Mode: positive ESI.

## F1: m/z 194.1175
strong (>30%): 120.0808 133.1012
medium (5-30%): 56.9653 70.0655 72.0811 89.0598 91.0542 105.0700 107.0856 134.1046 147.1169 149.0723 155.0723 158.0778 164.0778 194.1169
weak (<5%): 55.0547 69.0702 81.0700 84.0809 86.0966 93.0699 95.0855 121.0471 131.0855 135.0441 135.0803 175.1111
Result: Likely formula C11H15NO2 ([M+H]+, ion C11H16NO2+). RT 2.5 min.
Peak assignments: 70.0655 C4H8N+; 72.0811 C4H10N+; 84.0809 C5H10N+; 86.0966 C5H12N+; 91.0542 C7H7+; 105.0700 C8H9+ loss of C3H7NO2; 107.0856 C8H11+ loss of C3H5NO2; 120.0808 C8H10N+ loss of C3H6O2; 194.1169 precursor

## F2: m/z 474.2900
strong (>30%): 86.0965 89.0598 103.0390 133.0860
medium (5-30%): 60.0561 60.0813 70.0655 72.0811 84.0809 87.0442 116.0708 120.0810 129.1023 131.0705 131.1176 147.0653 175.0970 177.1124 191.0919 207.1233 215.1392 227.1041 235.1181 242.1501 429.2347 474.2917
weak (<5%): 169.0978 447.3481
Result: Ion formula C20H44NO11+; adduct and structure open. RT 2.6 min.
Peak assignments: 87.0442 C4H7O2+; 89.0598 C4H9O2+; 103.0390 C4H7O3+; 131.0705 C6H11O3+; 147.0653 C6H11O4+; 175.0970 C8H15O4+; 177.1124 C8H17O4+; 191.0919 C8H15O5+; 207.1233 C9H19O5+; 235.1181 C10H19O6+; 429.2347 C18H37O11+ loss of C2H7N; 474.2917 precursor

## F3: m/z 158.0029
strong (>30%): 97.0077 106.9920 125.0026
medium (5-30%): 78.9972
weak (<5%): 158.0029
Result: No annotation. RT 2.5 min.

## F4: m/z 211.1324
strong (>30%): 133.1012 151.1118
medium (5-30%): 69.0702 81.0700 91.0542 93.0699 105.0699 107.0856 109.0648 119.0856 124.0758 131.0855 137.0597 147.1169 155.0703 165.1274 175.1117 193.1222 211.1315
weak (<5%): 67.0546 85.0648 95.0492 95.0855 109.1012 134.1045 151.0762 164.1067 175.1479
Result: C12H18O3, seen as [M+H]+. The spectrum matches Jasmonic acid, CCC=CCC1C(=O)CCC1CC(=O)O (MSI level 2). RT 2.6 min.
Peak assignments: 67.0546 C5H7+; 69.0702 C5H9+ from *CC=CCC; 81.0700 C6H9+; 85.0648 C5H9O+; 91.0542 C7H7+; 93.0699 C7H9+; 95.0492 C6H7O+; 95.0855 C7H11+; 105.0699 C8H9+; 107.0856 C8H11+; 109.0648 C7H9O+; 109.1012 C8H13+; 119.0856 C9H11+ loss of C3H8O3; 131.0855 C10H11+ loss of C2H8O3; 137.0597 C8H9O2+ loss of C4H10O; 147.1169 C11H15+ loss of CH2O2 + H2O; 151.0762 C9H11O2+ loss of C3H8O; 151.1118 C10H15O+ from *C1CCC(=O)C1CC=CCC; 155.0703 C8H11O3+ from *CC1C(=O)CCC1CC(=O)O; 165.1274 C11H17O+ loss of CH2O2; 175.1117 C12H15O+ loss of 2 H2O; 193.1222 C12H17O2+ loss of H2O; 211.1315 precursor

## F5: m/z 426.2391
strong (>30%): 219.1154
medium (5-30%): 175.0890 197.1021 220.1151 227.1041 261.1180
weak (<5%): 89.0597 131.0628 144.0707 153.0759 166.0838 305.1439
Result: No annotation. RT 2.6 min.

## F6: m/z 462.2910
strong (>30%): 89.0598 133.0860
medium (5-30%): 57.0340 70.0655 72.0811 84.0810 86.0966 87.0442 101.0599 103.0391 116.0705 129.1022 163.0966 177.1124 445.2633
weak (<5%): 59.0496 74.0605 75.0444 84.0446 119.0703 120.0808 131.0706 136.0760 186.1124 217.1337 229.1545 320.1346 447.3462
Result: Likely formula C19H40O11 ([M+NH4]+, ion C19H44NO11+). RT 2.5 min.
Peak assignments: 57.0340 C3H5O+; 75.0444 C3H7O2+; 87.0442 C4H7O2+; 89.0598 C4H9O2+; 101.0599 C5H9O2+; 103.0391 C4H7O3+; 119.0703 C5H11O3+; 131.0706 C6H11O3+; 163.0966 C7H15O4+; 177.1124 C8H17O4+; 445.2633 C19H41O11+ loss of NH3

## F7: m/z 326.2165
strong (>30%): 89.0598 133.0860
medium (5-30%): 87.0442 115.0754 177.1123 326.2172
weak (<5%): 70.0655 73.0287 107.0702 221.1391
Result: Likely formula C14H28O7 ([M+NH4]+, ion C14H32NO7+). RT 2.6 min.
Peak assignments: 87.0442 C4H7O2+; 89.0598 C4H9O2+; 115.0754 C6H11O2+; 177.1123 C8H17O4+; 326.2172 precursor
Chance of each structure: 0.45 21-Crown-7, C1COCCOCCOCCOCCOCCOCCO1 as [M+NH4]+; 0.12 C=COCCOCCOCCOCCOCCOCCO as [M+NH4]+; 0.07 2-methyl-1,3,6,9,12,15,18-heptaoxacycloicosane, CC1OCCOCCOCCOCCOCCOCCO1 as [M+NH4]+; 0.03 NCCOCCOCCOCCOCCOCCOCCO as [M+H]+; 0.33 none of these

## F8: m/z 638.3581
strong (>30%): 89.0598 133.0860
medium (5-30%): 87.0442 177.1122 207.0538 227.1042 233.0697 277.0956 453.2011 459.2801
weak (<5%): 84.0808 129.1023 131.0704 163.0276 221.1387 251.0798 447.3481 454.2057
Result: Likely formula C26H52O16 ([M+NH4]+, ion C26H56NO16+). RT 2.6 min.
Peak assignments: 87.0442 C4H7O2+; 89.0598 C4H9O2+; 177.1122 C8H17O4+; 459.2801 C20H43O11+
Chance of each structure for C26H52O16 [M+NH4]+: 0.18 OCCOCCOCCOCCOCCOCCOCCOCCOCCOCCOC1OC(CO)C(O)C(O)C1O (in silico); 0.04 OCCOCCOCCOCCOCCOCCOCCOCCOCCOCCOCC1OC(O)C(O)C(O)C1O; 0.78 none of these

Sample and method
Organism or sample type: Homo sapiens
MS platform: Q Exactive
Study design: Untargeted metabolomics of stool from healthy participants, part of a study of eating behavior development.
Run details: extract: ethanol-water (9:1); method: C18 RP-UHPLC, Q Exactive, positive mode; clinical group: healthy; material: stool
Study: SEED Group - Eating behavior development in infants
